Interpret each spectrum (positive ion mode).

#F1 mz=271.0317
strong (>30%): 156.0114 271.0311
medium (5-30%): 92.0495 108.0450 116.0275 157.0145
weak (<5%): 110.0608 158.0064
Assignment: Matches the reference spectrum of sulfamethizole. Formula C9H10N4O2S2, ion [M+H]+, structure Cc1nnc(NS(=O)(=O)c2ccc(N)cc2)s1. Compound class: Benzene and substituted derivatives. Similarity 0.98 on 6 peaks. Observed at 2.2 min.
Peaks: 271.0311: C9H11N4O2S2+ precursor | 156.0114: C6H6NO2S+ (piece *S(=O)(=O)c1ccc(N)cc1) | 116.0275: C3H6N3S+ | 108.0450: C6H6NO+ | 92.0495: C6H6N+ (piece *c1ccc(N)cc1)

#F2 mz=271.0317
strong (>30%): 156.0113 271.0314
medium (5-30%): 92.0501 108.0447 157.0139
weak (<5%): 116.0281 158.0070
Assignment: sulfamethizole, C9H10N4O2S2, [M+H]+, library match (level 2). SMILES Cc1nnc(NS(=O)(=O)c2ccc(N)cc2)s1. Class: Benzene and substituted derivatives. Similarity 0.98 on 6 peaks. Observed at 2.2 min.
Peaks: 271.0314: C9H11N4O2S2+ precursor | 156.0113: C6H6NO2S+ (piece *S(=O)(=O)c1ccc(N)cc1) | 116.0281: C3H6N3S+ | 108.0447: C6H6NO+ | 92.0501: C6H6N+ (piece *c1ccc(N)cc1)

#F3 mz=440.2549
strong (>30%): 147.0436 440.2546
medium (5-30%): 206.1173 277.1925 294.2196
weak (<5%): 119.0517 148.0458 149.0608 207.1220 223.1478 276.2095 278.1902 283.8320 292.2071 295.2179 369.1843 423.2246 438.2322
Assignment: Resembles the [M+H]+ spectrum of Dicoumaroyl Spermidine (O=C(C=Cc1ccc(O)cc1)NCCCCNCCCNC(=O)C=Cc1ccc(O)cc1, m/z 438.2387); the precursor differs by +H2. (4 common, 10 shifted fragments) Ion C25H34N3O4+, neutral C25H33N3O4. The link is tentative. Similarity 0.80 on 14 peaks. Observed at 2.7 min.
Peaks: 440.2546: C25H34N3O4+ precursor | 295.2179: C20H27N2+ | 292.2071: C21H26N+ | 278.1902: C20H24N+ | 277.1925: C16H25N2O2+ | 206.1173: C12H16NO2+ | 149.0608: C9H9O2+ | 147.0436: C9H7O2+

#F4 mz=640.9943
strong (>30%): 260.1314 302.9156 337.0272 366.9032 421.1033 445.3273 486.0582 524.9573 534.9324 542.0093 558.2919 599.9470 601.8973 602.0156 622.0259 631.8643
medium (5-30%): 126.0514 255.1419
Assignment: No confident match or formula. Observed at 3.1 min.

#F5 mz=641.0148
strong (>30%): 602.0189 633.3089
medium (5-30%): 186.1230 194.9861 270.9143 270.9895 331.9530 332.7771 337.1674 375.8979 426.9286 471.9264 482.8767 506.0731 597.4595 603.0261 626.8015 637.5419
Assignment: No annotation. Observed at 3.2 min.

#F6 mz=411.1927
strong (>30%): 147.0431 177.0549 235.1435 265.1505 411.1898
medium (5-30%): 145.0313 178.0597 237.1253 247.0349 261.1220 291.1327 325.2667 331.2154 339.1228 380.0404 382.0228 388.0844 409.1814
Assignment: Likely formula C23H26N2O5 ([M+H]+, ion C23H27N2O5+). Observed at 3.4 min.
Chance of each structure for C23H26N2O5 [M+H]+: COc1cc(C=CC(=O)NCCCCNC(=O)C=Cc2ccc(O)cc2)ccc1O 39% | Coumaroyl feruloylputrescine, COc1cc(C=CC(=O)N(CCCCN)C(=O)C=Cc2ccc(O)cc2)ccc1O 6% | something else 55%
Peaks: 411.1898: C23H27N2O5+ precursor | 339.1228: C20H19O5+ (loss of C3H8N2) | 291.1327: C15H19N2O4+ | 261.1220: C14H17N2O3+ | 247.0349: C11H7N2O5+ | 237.1253: C12H17N2O3+ | 235.1435: C13H19N2O2+ | 177.0549: C10H9O3+ | 147.0431: C9H7O2+

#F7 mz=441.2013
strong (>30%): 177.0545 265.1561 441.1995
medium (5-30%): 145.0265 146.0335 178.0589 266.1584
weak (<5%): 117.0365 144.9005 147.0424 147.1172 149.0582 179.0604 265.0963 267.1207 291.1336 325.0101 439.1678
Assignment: [M+H]+ of C24H28N2O6. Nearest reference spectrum Diferuloyl putrescine, C(CCNC(=O)C=Cc1ccc(O)c(OC)c1)CNC(=O)C=Cc1ccc(O)c(OC)c1; the fit is partial, so an isomer is as likely. Compound class: Benzenoids / Phenols. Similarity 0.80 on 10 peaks. Observed at 3.5 min.
Peaks: 441.1995: C24H29N2O6+ precursor | 291.1336: C15H19N2O4+ | 265.1561: C14H21N2O3+ | 177.0545: C10H9O3+

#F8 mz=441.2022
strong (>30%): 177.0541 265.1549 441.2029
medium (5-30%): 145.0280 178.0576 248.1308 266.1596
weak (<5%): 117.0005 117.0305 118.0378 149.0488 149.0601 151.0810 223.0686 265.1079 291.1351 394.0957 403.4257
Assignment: Neutral formula C24H28N2O6 ([M+H]+); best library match Diferuloyl putrescine, SMILES COc1cc(C=CC(=O)NCCCCNC(=O)C=Cc2ccc(O)c(OC)c2)ccc1O. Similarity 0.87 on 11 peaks. Observed at 3.5 min.
Peaks: 441.2029: C24H29N2O6+ precursor | 291.1351: C15H19N2O4+ (piece *C(=O)NCCCCNC(=O)C=Cc1ccc(O)c(OC)c1) | 265.1549: C14H21N2O3+ (piece *NCCCCNC(=O)C=Cc1ccc(O)c(OC)c1) | 177.0541: C10H9O3+ feruloyl acylium | 149.0601: C9H9O2+ (piece *C=Cc1ccc(O)c(OC)c1) | 145.0280: C9H5O2+ | 117.0305: C3H5N2O3+

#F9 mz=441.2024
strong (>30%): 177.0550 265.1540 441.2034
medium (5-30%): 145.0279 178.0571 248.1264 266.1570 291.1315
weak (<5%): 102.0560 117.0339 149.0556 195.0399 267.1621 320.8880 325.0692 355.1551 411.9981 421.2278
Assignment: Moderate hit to Diferuloyl putrescine, COc1cc(C=CC(=O)NCCCCNC(=O)C=Cc2ccc(O)c(OC)c2)ccc1O; C24H28N2O6 as [M+H]+. The formula is firmer than the structure. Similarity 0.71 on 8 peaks. Observed at 3.5 min.
Peaks: 441.2034: C24H29N2O6+ precursor | 265.1540: C14H21N2O3+ | 177.0550: C10H9O3+ | 145.0279: C9H5O2+ | 117.0339: C8H5O+

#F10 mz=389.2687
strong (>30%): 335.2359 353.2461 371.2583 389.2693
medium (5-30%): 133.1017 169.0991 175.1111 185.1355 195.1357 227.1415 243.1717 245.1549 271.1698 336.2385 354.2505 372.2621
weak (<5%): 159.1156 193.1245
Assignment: Ion formula C24H37O4+; adduct and structure open. Likely class: Steroids and steroid derivatives. Observed at 4.2 min.
Peaks: 389.2693: C24H37O4+ precursor | 371.2583: C24H35O3+ (loss of H2O) | 353.2461: C24H33O2+ (loss of 2 H2O) | 335.2359: C24H31O+ (loss of 3 H2O) | 271.1698: C18H23O2+ | 245.1549: C16H21O2+ | 227.1415: C16H19O+ | 175.1111: C12H15O+ | 133.1017: C10H13+

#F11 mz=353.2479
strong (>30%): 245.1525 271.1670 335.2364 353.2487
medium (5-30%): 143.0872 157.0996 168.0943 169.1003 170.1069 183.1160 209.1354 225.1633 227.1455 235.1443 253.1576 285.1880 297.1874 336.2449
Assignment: Ion formula C24H33O2+; adduct and structure open. Likely class: Steroids and steroid derivatives. Observed at 4.2 min.
Peaks: 353.2487: C24H33O2+ precursor | 335.2364: C24H31O+ (loss of H2O) | 297.1874: C20H25O2+ (loss of C4H8) | 253.1576: C18H21O+ | 245.1525: C16H21O2+ | 225.1633: C17H21+ | 183.1160: C14H15+ | 169.1003: C13H13+

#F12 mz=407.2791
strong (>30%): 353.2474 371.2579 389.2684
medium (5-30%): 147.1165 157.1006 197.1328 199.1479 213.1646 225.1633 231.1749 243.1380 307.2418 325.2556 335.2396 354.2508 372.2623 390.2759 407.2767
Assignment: [M+H]+ of C24H38O5. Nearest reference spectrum 3-alpha-7-beta-12-keto, CC(CCC(=O)O)C1CCC2C3C(O)CC4CC(O)CCC4(C)C3CC(=O)C12C; the fit is partial, so an isomer is as likely. Belongs to Lipids and lipid-like molecules / Steroids and steroid derivatives. Observed at 4.2 min.
Peaks: 407.2767: C24H39O5+ precursor | 389.2684: C24H37O4+ (loss of H2O) | 371.2579: C24H35O3+ (loss of 2 H2O) | 353.2474: C24H33O2+ (loss of 3 H2O) | 335.2396: C24H31O+ (loss of H8O4) | 307.2418: C23H31+ | 231.1749: C16H23O+ | 213.1646: C16H21+ | 199.1479: C15H19+ | 197.1328: C15H17+ | 157.1006: C12H13+ | 147.1165: C11H15+

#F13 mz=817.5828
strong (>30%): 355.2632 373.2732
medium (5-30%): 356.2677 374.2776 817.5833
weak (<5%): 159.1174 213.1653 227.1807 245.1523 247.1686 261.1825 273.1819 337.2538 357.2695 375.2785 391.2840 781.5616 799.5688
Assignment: Ion formula C48H81O10+; adduct and structure open. Likely class: Steroids and steroid derivatives. Observed at 4.5 min.
Chance of each structure for C24H40O5 [2M+H]+: cholic acid, CC(CCC(=O)O)C1CCC2C3C(O)CC4CC(O)CCC4(C)C3CC(O)C12C 30% | something else 70%
Peaks: 817.5833: C48H81O10+ precursor | 799.5688: C48H79O9+ (loss of H2O) | 373.2732: C24H37O3+ | 355.2632: C24H35O2+ | 337.2538: C24H33O+

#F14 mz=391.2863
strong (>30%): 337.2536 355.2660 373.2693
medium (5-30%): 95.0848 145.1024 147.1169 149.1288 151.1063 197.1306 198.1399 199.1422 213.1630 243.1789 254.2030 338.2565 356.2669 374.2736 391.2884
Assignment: Ion formula C24H39O4+; adduct and structure open. Likely class: Steroids and steroid derivatives. Observed at 4.9 min.
Peaks: 391.2884: C24H39O4+ precursor | 355.2660: C24H35O2+ (loss of 2 H2O) | 337.2536: C24H33O+ (loss of 3 H2O) | 213.1630: C16H21+ | 147.1169: C11H15+ | 145.1024: C11H13+ | 95.0848: C7H11+

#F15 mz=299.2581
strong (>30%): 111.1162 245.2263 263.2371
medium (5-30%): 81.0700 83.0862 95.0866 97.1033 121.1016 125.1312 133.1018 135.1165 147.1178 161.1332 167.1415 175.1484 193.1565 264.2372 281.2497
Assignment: Ion formula C18H35O3+; adduct and structure open. Observed at 4.9 min.
Peaks: 281.2497: C18H33O2+ (loss of H2O) | 263.2371: C18H31O+ (loss of 2 H2O) | 245.2263: C18H29+ (loss of 3 H2O) | 161.1332: C12H17+ | 147.1178: C11H15+ | 135.1165: C10H15+ | 133.1018: C10H13+ | 121.1016: C9H13+ | 111.1162: C8H15+ | 95.0866: C7H11+ | 83.0862: C6H11+ | 81.0700: C6H9+

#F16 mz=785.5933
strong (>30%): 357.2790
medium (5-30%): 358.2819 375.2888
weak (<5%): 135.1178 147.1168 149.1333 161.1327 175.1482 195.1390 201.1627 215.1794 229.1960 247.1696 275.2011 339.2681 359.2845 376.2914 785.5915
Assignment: Ion formula C48H81O8+; adduct and structure open. Likely class: Steroids and steroid derivatives. Observed at 5.2 min.
Peaks: 785.5915: C48H81O8+ precursor | 375.2888: C24H39O3+ | 357.2790: C24H37O2+

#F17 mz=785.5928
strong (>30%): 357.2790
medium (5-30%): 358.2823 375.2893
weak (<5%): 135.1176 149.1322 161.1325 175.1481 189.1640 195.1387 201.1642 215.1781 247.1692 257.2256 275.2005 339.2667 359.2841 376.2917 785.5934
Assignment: Ion formula C48H81O8+; adduct and structure open. Likely class: Steroids and steroid derivatives. Observed at 5.2 min.
Peaks: 785.5934: C48H81O8+ precursor | 375.2893: C24H39O3+ | 357.2790: C24H37O2+

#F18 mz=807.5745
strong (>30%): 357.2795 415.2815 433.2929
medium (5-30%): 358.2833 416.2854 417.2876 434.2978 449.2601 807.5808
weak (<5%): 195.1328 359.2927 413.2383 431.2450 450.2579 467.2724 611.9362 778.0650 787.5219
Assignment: Ion formula C48H80NaO8+; adduct and structure open. Observed at 5.2 min.
Peaks: 807.5808: C48H80NaO8+ precursor | 431.2450: C25H35O6+ | 357.2795: C24H37O2+

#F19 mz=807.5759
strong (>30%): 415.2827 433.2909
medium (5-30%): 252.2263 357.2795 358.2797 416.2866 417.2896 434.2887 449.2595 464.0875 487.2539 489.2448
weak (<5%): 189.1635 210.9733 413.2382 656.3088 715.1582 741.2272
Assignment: Ion formula C48H80NaO8+; adduct and structure open. Likely class: Steroids and steroid derivatives. Observed at 5.2 min.
Peaks: 189.1635: C14H21+

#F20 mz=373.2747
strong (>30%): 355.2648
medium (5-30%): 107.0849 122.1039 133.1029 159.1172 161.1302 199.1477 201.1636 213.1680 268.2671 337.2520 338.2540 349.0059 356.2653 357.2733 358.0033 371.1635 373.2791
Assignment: Ion formula C24H37O3+; adduct and structure open. Observed at 5.3 min.
Peaks: 355.2648: C24H35O2+ (loss of H2O) | 337.2520: C24H33O+ (loss of 2 H2O) | 201.1636: C15H21+ | 199.1477: C15H19+ | 159.1172: C12H15+ | 107.0849: C8H11+

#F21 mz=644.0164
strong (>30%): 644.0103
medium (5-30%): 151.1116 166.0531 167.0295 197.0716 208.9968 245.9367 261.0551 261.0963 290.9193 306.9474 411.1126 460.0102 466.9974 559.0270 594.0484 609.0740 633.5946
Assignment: Unassigned. Observed at 5.4 min.

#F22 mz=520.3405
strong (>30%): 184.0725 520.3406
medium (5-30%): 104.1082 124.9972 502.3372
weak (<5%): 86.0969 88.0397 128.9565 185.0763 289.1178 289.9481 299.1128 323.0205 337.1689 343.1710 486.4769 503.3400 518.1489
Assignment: LPC 18:2, C26H50NO7P, [M+H]+; lysophosphatidylcholine by its class-specific fragments. Observed at 5.8 min.
Peaks: 520.3406: C26H51NO7P+ precursor | 289.1178: C13H22O5P+ | 184.0725: C5H15NO4P+ | 104.1082: C5H14NO+ | 88.0397: C3H6NO2+ | 86.0969: C5H12N+

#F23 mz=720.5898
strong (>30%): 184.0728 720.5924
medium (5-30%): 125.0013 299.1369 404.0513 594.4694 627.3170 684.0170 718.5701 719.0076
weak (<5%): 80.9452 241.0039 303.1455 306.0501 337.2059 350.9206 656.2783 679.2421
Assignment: Lipid: PC O-32:0 (C40H82NO7P, [M+H]+). Observed at 5.8 min.
Peaks: 720.5924: C40H83NO7P+ precursor | 184.0728: C5H15NO4P+

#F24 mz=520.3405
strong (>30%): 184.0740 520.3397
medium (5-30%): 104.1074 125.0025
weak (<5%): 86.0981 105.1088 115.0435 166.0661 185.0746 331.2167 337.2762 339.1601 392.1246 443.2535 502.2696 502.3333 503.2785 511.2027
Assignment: Level 3: LPC 18:2 | C26H50NO7P | [M+H]+. Observed at 5.8 min.
Peaks: 520.3397: C26H51NO7P+ precursor | 502.3333: C26H49NO6P+ (loss of H2O) | 184.0740: C5H15NO4P+ | 104.1074: C5H14NO+

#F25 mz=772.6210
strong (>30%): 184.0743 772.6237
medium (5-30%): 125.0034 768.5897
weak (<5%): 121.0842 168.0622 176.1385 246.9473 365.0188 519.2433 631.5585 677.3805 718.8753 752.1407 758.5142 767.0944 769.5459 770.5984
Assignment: ether phosphatidylcholine; PC O-36:2; C44H86NO7P; [M+H]+. Only the total of carbons and double bonds is known. Observed at 5.9 min.

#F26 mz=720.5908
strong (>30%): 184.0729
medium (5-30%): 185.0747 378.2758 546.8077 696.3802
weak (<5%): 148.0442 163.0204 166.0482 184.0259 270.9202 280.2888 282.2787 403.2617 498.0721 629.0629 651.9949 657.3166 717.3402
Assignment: Lipid: PC O-32:0 (C40H82NO7P, [M+H]+). Only the total of carbons and double bonds is known. Observed at 5.9 min.
Peaks: 378.2758: C19H41NO4P+ | 282.2787: C18H36NO+ | 184.0729: C5H15NO4P+

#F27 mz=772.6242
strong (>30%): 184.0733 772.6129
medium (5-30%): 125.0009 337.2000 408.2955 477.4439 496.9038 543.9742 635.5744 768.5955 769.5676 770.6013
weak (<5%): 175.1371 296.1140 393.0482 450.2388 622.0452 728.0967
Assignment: ether phosphatidylcholine; PC O-36:2; C44H86NO7P; [M+H]+. Sum composition; the individual chains are not resolved. Observed at 5.9 min.
Peaks: 772.6129: C44H87NO7P+ precursor | 635.5744: C37H80O5P+ | 477.4439: C28H62O3P+ | 184.0733: C5H15NO4P+ | 125.0009: C2H6O4P+

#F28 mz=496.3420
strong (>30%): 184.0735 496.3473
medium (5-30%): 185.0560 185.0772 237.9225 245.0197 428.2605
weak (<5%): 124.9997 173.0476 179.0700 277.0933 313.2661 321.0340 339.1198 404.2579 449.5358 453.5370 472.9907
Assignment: Ion formula C24H51NO7P+; adduct and structure open. Observed at 5.9 min.
Peaks: 185.0560: C5H14O5P+ | 184.0735: C5H15NO4P+

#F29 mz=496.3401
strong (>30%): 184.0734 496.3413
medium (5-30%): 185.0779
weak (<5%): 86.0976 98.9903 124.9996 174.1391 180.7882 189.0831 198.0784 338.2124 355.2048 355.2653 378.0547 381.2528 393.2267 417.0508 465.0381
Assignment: Ion formula C24H51NO7P+; adduct and structure open. Likely class: Glycerophospholipids. Observed at 5.9 min.
Peaks: 496.3413: C24H51NO7P+ precursor | 184.0734: C5H15NO4P+ | 124.9996: C2H6O4P+

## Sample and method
Species: Homo sapiens
Mass spectrometer: impact
Method: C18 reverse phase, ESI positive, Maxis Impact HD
Material: feces
Extract: ethanol-water (9:1)
Clinical group: healthy
Time: day 0
Study: Malawi Legume Study
